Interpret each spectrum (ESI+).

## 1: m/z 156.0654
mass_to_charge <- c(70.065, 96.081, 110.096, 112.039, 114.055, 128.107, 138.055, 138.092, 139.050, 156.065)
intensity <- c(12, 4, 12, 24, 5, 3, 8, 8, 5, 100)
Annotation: The ion is C7H10NO3+. Estimated probability 0.98. RT 2.6 min.
Possible structures for C7H9NO3 [M+H]+ (probability): 0.08 3-hydroxy-1-(2-hydroxyethyl)pyridin-4-one, O=c1ccn(CCO)cc1O; 0.05 3-hydroxy-1-(2-hydroxyethyl)pyridin-2-one, O=c1c(O)cccn1CCO; 0.87 none of these
Assigned peaks: 156.065 = precursor; 138.055 = C7H8NO2+ loss of H2O; 114.055 = C5H8NO2+ loss of C2H2O; 112.039 = C5H6NO2+ loss of C2H4O; 70.065 = C4H8N+ loss of C3H2O3

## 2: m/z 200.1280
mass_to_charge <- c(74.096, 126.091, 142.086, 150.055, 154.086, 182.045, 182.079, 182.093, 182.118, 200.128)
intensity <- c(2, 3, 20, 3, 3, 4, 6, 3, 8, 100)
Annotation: The ion is C10H18NO3+. Estimated probability 0.96. RT 2.9 min.
Assigned peaks: 200.128 = precursor; 182.118 = C10H16NO2+ loss of H2O; 182.093 = C10H14O3+•; 154.086 = C8H12NO2+ loss of C2H6O; 142.086 = C7H12NO2+ loss of C3H6O; 126.091 = C7H12NO+ loss of C3H6O2; 74.096 = C4H12N+ loss of C6H6O3

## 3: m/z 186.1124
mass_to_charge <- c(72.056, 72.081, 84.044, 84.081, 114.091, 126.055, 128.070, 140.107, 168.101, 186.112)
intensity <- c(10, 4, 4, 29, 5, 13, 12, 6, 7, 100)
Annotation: The ion is C9H16NO3+. Estimated probability 0.97. RT 2.7 min.
Assigned peaks: 186.112 = precursor; 168.101 = C9H14NO2+ loss of H2O; 140.107 = C8H14NO+ loss of CH2O2; 128.070 = C6H10NO2+ loss of C3H6O; 126.055 = C6H8NO2+ loss of C3H8O; 114.091 = C6H12NO+ loss of C3H4O2; 84.081 = C5H10N+ loss of C4H6O3; 84.044 = C4H6NO+ loss of C5H10O2; 72.081 = C4H10N+ loss of C5H6O3

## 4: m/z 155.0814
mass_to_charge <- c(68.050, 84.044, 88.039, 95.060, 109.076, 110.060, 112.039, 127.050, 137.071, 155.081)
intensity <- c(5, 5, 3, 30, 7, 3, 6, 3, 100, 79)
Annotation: Likely formula C7H10N2O2 ([M+H]+, ion C7H11N2O2+). Estimated probability 0.95. RT 2.7 min.
Assigned peaks: 155.081 = precursor; 137.071 = C7H9N2O+ loss of H2O; 112.039 = C5H6NO2+ loss of C2H5N; 109.076 = C6H9N2+ loss of CH2O2; 95.060 = C5H7N2+ loss of C2H4O2; 84.044 = C4H6NO+ loss of C3H5NO; 68.050 = C4H6N+ loss of C3H5NO2

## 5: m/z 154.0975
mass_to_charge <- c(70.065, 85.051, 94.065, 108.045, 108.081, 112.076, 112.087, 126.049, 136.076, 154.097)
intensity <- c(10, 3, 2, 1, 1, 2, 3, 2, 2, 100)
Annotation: The ion is C7H12N3O+. Estimated probability 0.98. RT 3.1 min.
Possible structures for C7H11N3O [M+H]+ (probability): 0.09 N-Acetylhistamine, CC(=O)NCCc1c[nH]cn1; 0.09 N=C1NC(=O)CC2CCCN12; 0.82 none of these
Assigned peaks: 154.097 = precursor; 112.087 = C5H10N3+ loss of C2H2O; 112.076 = C6H10NO+ loss of CH2N2; 108.045 = C6H6NO+ loss of CH6N2; 94.065 = C6H8N+ loss of CH4N2O; 70.065 = C4H8N+ loss of C3H4N2O

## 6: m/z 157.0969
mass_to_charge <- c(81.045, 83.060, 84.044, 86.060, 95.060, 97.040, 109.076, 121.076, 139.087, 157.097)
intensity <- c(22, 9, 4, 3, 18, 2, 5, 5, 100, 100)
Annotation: Likely formula C7H12N2O2 ([M+H]+, ion C7H13N2O2+). Estimated probability 0.97. RT 2.6 min.
Assigned peaks: 157.097 = precursor; 139.087 = C7H11N2O+ loss of H2O; 121.076 = C7H9N2+ loss of 2 H2O; 109.076 = C6H9N2+ loss of CH4O2; 95.060 = C5H7N2+ loss of C2H6O2; 83.060 = C4H7N2+ loss of C3H6O2; 81.045 = C4H5N2+ loss of C3H8O2

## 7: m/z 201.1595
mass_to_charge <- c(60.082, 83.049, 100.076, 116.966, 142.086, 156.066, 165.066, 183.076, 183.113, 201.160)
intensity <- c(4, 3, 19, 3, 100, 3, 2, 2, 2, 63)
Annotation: The ion is C10H21N2O2+. Estimated probability 0.98. RT 2.6 min.
Possible structures for C10H21N2O2 [M]+ (probability): 0.14 CC(=O)CC(C[N+](C)(C)C)NC(C)=O (in silico); 0.05 CC(=O)NC(=O)CCCC[N+](C)(C)C (in silico); 0.81 none of these
Assigned peaks: 201.160 = precursor; 142.086 = C7H12NO2+ loss of C3H9N; 100.076 = C5H10NO+ loss of C5H11NO; 60.082 = C3H10N+ loss of C7H11NO2

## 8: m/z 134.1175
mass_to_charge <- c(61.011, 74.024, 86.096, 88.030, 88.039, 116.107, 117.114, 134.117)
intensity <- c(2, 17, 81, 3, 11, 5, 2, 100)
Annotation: The ion is C6H16NO2+. Class: Organonitrogen compounds. Estimated probability 1.00. RT 2.7 min.
Assigned peaks: 134.117 = precursor; 116.107 = C6H14NO+ loss of H2O; 86.096 = C5H12N+ loss of CH4O2

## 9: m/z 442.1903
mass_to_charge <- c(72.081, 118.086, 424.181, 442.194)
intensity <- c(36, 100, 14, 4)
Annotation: Likely formula C17H31NO12 ([M+H]+, ion C17H32NO12+). Estimated probability 0.96. RT 2.6 min.
Assigned peaks: 442.194 = precursor; 424.181 = C17H30NO11+ loss of H2O; 118.086 = C5H12NO2+; 72.081 = C4H10N+

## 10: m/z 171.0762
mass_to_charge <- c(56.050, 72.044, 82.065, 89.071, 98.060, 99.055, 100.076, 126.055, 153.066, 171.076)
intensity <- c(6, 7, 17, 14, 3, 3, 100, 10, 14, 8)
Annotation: The ion is C7H11N2O3+. Estimated probability 0.99. RT 2.7 min.
Assigned peaks: 171.076 = precursor; 153.066 = C7H9N2O2+ loss of H2O; 126.055 = C6H8NO2+ loss of CH3NO; 100.076 = C5H10NO+ loss of C2HNO2; 89.071 = C3H9N2O+ loss of C4H2O2; 82.065 = C5H8N+ loss of C2H3NO3; 72.044 = C3H6NO+ loss of C4H5NO2; 56.050 = C3H6N+ loss of C4H5NO3

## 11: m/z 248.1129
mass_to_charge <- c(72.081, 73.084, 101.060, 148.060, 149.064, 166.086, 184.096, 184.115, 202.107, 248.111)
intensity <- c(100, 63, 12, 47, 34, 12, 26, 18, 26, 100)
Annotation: Likely formula C10H17NO6 ([M+H]+, ion C10H18NO6+). Class: Carboxylic acids and derivatives. Estimated probability 0.99. RT 2.8 min.
Assigned peaks: 248.111 = precursor; 202.107 = C9H16NO4+ loss of CH2O2; 184.096 = C9H14NO3+ loss of CH2O2 + H2O; 166.086 = C9H12NO2+ loss of CH6O4; 148.060 = C5H10NO4+ loss of C5H8O2; 101.060 = C5H9O2+ loss of C5H9NO4; 72.081 = C4H10N+ loss of C6H8O6

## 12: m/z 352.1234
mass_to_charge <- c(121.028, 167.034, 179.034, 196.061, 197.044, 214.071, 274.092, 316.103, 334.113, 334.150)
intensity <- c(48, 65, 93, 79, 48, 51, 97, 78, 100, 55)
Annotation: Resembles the [M+H]+ spectrum of N-acetylneuraminate (CC(=O)NC1C(O)CC(O)(C(=O)O)OC1C(O)C(O)CO, m/z 310.1133); the precursor differs by +C2H2O. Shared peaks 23, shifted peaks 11. Formula C13H21NO10, [M+H]+. Probably an acetyl group added; the site is not known. The formula is firmer than the structure. RT 2.6 min.
Assigned peaks: 334.113 = C13H20NO9+ loss of H2O; 316.103 = C13H18NO8+ loss of 2 H2O; 274.092 = C11H16NO7+ loss of C2H6O3; 214.071 = C9H12NO5+ loss of C4H10O5; 179.034 = C9H7O4+ loss of C4H15NO6; 167.034 = C8H7O4+ loss of C5H15NO6; 121.028 = C7H5O2+

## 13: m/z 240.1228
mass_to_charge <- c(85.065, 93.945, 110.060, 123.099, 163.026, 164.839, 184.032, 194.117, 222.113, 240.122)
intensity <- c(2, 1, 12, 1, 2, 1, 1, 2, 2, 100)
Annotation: The ion is C12H18NO4+. Estimated probability 0.97. RT 3.1 min.
Assigned peaks: 240.122 = precursor; 222.113 = C12H16NO3+ loss of H2O; 194.117 = C11H16NO2+ loss of CH2O2; 110.060 = C6H8NO+ loss of C6H10O3; 85.065 = C5H9O+ loss of C7H9NO3

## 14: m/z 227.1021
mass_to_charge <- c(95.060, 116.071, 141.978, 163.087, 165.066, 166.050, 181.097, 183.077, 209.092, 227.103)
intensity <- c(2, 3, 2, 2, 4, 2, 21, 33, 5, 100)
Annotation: The ion is C10H15N2O4+. Class: Carboxylic acids and derivatives. Estimated probability 1.00. RT 3.0 min.
Assigned peaks: 227.103 = precursor; 209.092 = C10H13N2O3+ loss of H2O; 183.077 = C8H11N2O3+ loss of C2H4O; 181.097 = C9H13N2O2+ loss of CH2O2; 166.050 = C8H8NO3+ loss of C2H7NO; 165.066 = C8H9N2O2+ loss of C2H6O2; 163.087 = C9H11N2O+ loss of CH2O2 + H2O; 116.071 = C5H10NO2+ loss of C5H5NO2; 95.060 = C5H7N2+ loss of C5H8O4

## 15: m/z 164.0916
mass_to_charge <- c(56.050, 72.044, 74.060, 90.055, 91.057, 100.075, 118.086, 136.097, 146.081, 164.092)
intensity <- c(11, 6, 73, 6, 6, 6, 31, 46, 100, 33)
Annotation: Likely formula C6H13NO4 ([M+H]+, ion C6H14NO4+). Estimated probability 0.98. RT 2.6 min.
Possible structures for C6H13NO4 [M+H]+ (probability): 0.28 N-(2,3-dihydroxypropyl)-N-(2-hydroxyethyl)formamide, O=CN(CCO)CC(O)CO; 0.72 none of these
Assigned peaks: 164.092 = precursor; 146.081 = C6H12NO3+ loss of H2O; 136.097 = C5H14NO3+ loss of CO; 118.086 = C5H12NO2+ loss of CH2O2; 100.075 = C5H10NO+ loss of CH2O2 + H2O; 90.055 = C3H8NO2+ loss of C3H6O2; 74.060 = C3H8NO+ loss of C3H6O3; 72.044 = C3H6NO+ loss of C3H8O3; 56.050 = C3H6N+ loss of C3H8O4

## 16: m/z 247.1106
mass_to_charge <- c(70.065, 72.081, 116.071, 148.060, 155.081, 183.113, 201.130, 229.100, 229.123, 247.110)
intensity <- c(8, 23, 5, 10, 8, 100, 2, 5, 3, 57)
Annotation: Ion C10H19N2O3S+; neutral C10H18N2O3S, RDBE 3; structure open. RT 2.8 min.
Assigned peaks: 247.110 = precursor; 229.100 = C10H17N2O2S+ loss of H2O; 183.113 = C9H15N2O2+ loss of CH4OS; 155.081 = C7H11N2O2+ loss of C3H8OS; 116.071 = C5H10NO2+ loss of C5H9NOS; 72.081 = C4H10N+ loss of C6H9NO3S; 70.065 = C4H8N+ loss of C6H11NO3S

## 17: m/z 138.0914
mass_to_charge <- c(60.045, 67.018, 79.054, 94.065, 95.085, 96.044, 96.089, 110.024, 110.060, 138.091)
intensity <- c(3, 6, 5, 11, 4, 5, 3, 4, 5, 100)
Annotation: The ion is C8H12NO+. Estimated probability 0.97. RT 2.6 min.
Assigned peaks: 138.091 = precursor; 110.060 = C6H8NO+ loss of C2H4; 96.044 = C5H6NO+ loss of C3H6; 95.085 = C7H11+ loss of HNCO; 94.065 = C6H8N+ loss of C2H4O; 79.054 = C6H7+ loss of C2H5NO; 67.018 = C4H3O+ loss of C4H9N; 60.045 = C2H6NO+ loss of C6H6

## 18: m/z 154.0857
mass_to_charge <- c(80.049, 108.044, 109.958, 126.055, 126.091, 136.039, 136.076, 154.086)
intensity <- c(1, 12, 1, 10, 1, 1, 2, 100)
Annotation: The ion is C8H12NO2+. Estimated probability 0.99. RT 2.9 min.
Assigned peaks: 154.086 = precursor; 136.076 = C8H10NO+ loss of H2O; 126.091 = C7H12NO+ loss of CO; 126.055 = C6H8NO2+ loss of C2H4; 108.044 = C6H6NO+ loss of C2H6O; 80.049 = C5H6N+ loss of C3H6O2

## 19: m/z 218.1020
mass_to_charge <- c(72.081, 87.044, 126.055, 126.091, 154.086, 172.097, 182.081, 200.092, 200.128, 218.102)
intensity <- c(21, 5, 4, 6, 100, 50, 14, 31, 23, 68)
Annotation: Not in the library, but it fragments like a known compound (CCNC(CCC(=O)O)C(=O)O) offset by +42.0106 = +C2H2O. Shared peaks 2, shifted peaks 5. Likely C9H15NO5, observed as [M+H]+. Treat the relationship as a lead only. RT 2.6 min.
Assigned peaks: 218.102 = precursor; 200.092 = C9H14NO4+ loss of H2O; 172.097 = C8H14NO3+ loss of CH2O2; 154.086 = C8H12NO2+ loss of CH2O2 + H2O; 126.091 = C7H12NO+ loss of C2H4O4; 126.055 = C6H8NO2+ loss of C3H8O3

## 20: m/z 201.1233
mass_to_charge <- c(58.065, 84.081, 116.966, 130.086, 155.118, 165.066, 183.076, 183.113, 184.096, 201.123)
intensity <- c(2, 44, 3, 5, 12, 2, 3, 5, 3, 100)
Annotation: Likely formula C9H16N2O3 ([M+H]+, ion C9H17N2O3+). Class: Carboxylic acids and derivatives. Estimated probability 0.75. RT 3.0 min.
Possible structures for C9H16N2O3 [M+H]+ (probability): 0.10 2-(piperidine-2-carbonylamino)propanoic acid, CC(NC(=O)C1CCCCN1)C(=O)O; 0.90 none of these
Assigned peaks: 201.123 = precursor; 184.096 = C9H14NO3+ loss of NH3; 183.113 = C9H15N2O2+ loss of H2O; 155.118 = C8H15N2O+ loss of CH2O2; 130.086 = C6H12NO2+ loss of C3H5NO; 84.081 = C5H10N+ loss of C4H7NO3; 58.065 = C3H8N+ loss of C6H9NO3

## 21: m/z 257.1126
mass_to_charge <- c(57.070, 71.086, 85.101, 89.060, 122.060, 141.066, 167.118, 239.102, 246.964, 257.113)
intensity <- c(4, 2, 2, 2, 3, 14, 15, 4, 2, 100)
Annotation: Likely formula C11H16N2O5 ([M+H]+, ion C11H17N2O5+). Estimated probability 0.74. RT 2.6 min.
Assigned peaks: 257.113 = precursor; 239.102 = C11H15N2O4+ loss of H2O; 167.118 = C9H15N2O+ loss of C2H2O4; 141.066 = C6H9N2O2+ loss of C5H8O3; 122.060 = C7H8NO+ loss of C4H9NO4; 89.060 = C4H9O2+ loss of C7H8N2O3; 85.101 = C6H13+ loss of C5H4N2O5; 71.086 = C5H11+ loss of C6H6N2O5; 57.070 = C4H9+

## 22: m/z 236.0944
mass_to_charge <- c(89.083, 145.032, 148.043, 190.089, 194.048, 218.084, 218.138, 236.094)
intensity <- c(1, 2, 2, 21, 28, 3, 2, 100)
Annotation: Ion C9H18NO4S+; neutral C9H17NO4S, RDBE 2; structure open. RT 2.9 min.
Assigned peaks: 236.094 = precursor; 218.084 = C9H16NO3S+ loss of H2O; 194.048 = C6H12NO4S+ loss of C3H6; 190.089 = C8H16NO2S+ loss of CH2O2; 148.043 = C5H10NO2S+ loss of C4H8O2; 145.032 = C6H9O2S+ loss of C3H9NO2

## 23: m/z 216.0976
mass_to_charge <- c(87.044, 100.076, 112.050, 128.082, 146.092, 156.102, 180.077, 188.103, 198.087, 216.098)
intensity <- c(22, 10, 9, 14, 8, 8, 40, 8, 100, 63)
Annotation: Likely formula C8H13N3O4 ([M+H]+, ion C8H14N3O4+). Estimated probability 0.90. RT 2.8 min.
Assigned peaks: 216.098 = precursor; 198.087 = C8H12N3O3+ loss of H2O; 188.103 = C7H14N3O3+ loss of CO; 180.077 = C8H10N3O2+ loss of 2 H2O; 146.092 = C5H12N3O2+ loss of C3H2O2; 128.082 = C5H10N3O+ loss of C3H4O3; 112.050 = C4H6N3O+ loss of C4H8O3; 100.076 = C5H10NO+ loss of C3H4N2O3; 87.044 = C4H7O2+ loss of C4H7N3O2

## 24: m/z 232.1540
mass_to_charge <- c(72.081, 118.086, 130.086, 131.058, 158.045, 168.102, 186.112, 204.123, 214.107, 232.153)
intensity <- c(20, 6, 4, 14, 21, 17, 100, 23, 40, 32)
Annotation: The ion is C11H22NO4+. Estimated probability 0.93. RT 2.8 min.
Assigned peaks: 232.153 = precursor; 204.123 = C9H18NO4+ loss of C2H4; 186.112 = C9H16NO3+ loss of C2H6O; 168.102 = C9H14NO2+ loss of C2H8O2; 130.086 = C6H12NO2+ loss of C5H10O2; 118.086 = C5H12NO2+ loss of C6H10O2; 72.081 = C4H10N+ loss of C7H12O4

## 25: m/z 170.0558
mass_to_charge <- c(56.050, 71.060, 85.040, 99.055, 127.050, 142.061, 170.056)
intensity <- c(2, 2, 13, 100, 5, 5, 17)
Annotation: The ion is C6H8N3O3+. Estimated probability 0.99. RT 2.8 min.
Assigned peaks: 170.056 = precursor; 142.061 = C5H8N3O2+ loss of CO; 127.050 = C5H7N2O2+ loss of HNCO; 99.055 = C4H7N2O+ loss of C2HNO2; 85.040 = C3H5N2O+ loss of C3H3NO2

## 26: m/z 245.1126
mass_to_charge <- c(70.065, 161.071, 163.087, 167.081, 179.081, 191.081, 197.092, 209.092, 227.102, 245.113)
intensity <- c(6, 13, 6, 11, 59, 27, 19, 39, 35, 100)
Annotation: Likely formula C10H16N2O5 ([M+H]+, ion C10H17N2O5+). Estimated probability 0.98. RT 3.0 min.
Possible structures for C10H16N2O5 [M+H]+ (probability): 0.06 OCC(O)Cc1cnc(C(O)C(O)CO)cn1; 0.05 1-[6-(3,3-dihydroxypropyl)pyrazin-2-yl]propane-1,2,3-triol, OCC(O)C(O)c1cncc(CCC(O)O)n1; 0.89 none of these
Assigned peaks: 245.113 = precursor; 227.102 = C10H15N2O4+ loss of H2O; 209.092 = C10H13N2O3+ loss of 2 H2O; 197.092 = C9H13N2O3+ loss of CH4O2; 191.081 = C10H11N2O2+ loss of 3 H2O; 179.081 = C9H11N2O2+ loss of CH6O3; 167.081 = C8H11N2O2+ loss of C2H6O3; 163.087 = C9H11N2O+ loss of CH6O4; 161.071 = C9H9N2O+ loss of CH8O4; 70.065 = C4H8N+ loss of C6H9NO5

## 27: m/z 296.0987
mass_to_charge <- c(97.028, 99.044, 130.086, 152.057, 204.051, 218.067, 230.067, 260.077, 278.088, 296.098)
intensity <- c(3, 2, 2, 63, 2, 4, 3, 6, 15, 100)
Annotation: Likely formula C11H13N5O5 ([M+H]+, ion C11H14N5O5+). Estimated probability 0.86. RT 2.7 min.
Assigned peaks: 296.098 = precursor; 278.088 = C11H12N5O4+ loss of H2O; 260.077 = C11H10N5O3+ loss of 2 H2O; 230.067 = C10H8N5O2+ loss of CH6O3; 218.067 = C9H8N5O2+ loss of C2H6O3; 152.057 = C5H6N5O+ loss of C6H8O4; 97.028 = C5H5O2+ loss of C6H9N5O3

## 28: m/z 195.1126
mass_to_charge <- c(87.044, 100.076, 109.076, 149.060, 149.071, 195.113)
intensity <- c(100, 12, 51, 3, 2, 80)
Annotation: The ion is C10H15N2O2+. Estimated probability 0.99. RT 2.9 min.
Assigned peaks: 195.113 = precursor; 109.076 = C6H9N2+ loss of C4H6O2; 100.076 = C5H10NO+ loss of C5H5NO; 87.044 = C4H7O2+ loss of C6H8N2

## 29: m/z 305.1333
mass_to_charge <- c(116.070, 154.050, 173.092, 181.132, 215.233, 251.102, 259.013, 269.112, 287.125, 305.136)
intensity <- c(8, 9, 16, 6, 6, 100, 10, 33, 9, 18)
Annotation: The ion is C12H21N2O7+. Estimated probability 1.00. RT 2.8 min.
Assigned peaks: 305.136 = precursor; 269.112 = C12H17N2O5+ loss of 2 H2O; 251.102 = C12H15N2O4+ loss of 3 H2O; 173.092 = C7H13N2O3+ loss of C5H8O4; 154.050 = C7H8NO3+ loss of C5H13NO4; 116.070 = C5H10NO2+ loss of C7H11NO5

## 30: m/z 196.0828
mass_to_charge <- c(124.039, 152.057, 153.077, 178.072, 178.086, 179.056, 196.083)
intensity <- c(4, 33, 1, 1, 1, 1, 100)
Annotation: Likely formula C7H9N5O2 ([M+H]+, ion C7H10N5O2+). Class: Imidazopyrimidines. Estimated probability 0.98. RT 2.7 min.
Possible structures for C7H9N5O2 [M+H]+ (probability): 0.06 2-amino-7-(2-hydroxyethyl)-1H-purin-6-one, Nc1nc2ncn(CCO)c2c(=O)[nH]1; 0.05 2-amino-9-(2-hydroxyethyl)-1H-purin-6-one, Nc1nc2c(ncn2CCO)c(=O)[nH]1; 0.89 none of these
Assigned peaks: 196.083 = precursor; 152.057 = C5H6N5O+ loss of C2H4O

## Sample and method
Organism or sample type: Homo sapiens
Preparation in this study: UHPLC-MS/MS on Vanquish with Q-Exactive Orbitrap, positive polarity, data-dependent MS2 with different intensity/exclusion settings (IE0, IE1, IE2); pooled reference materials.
Treatment: vegan diet
Extract: lyophilized
Material: stool
Method: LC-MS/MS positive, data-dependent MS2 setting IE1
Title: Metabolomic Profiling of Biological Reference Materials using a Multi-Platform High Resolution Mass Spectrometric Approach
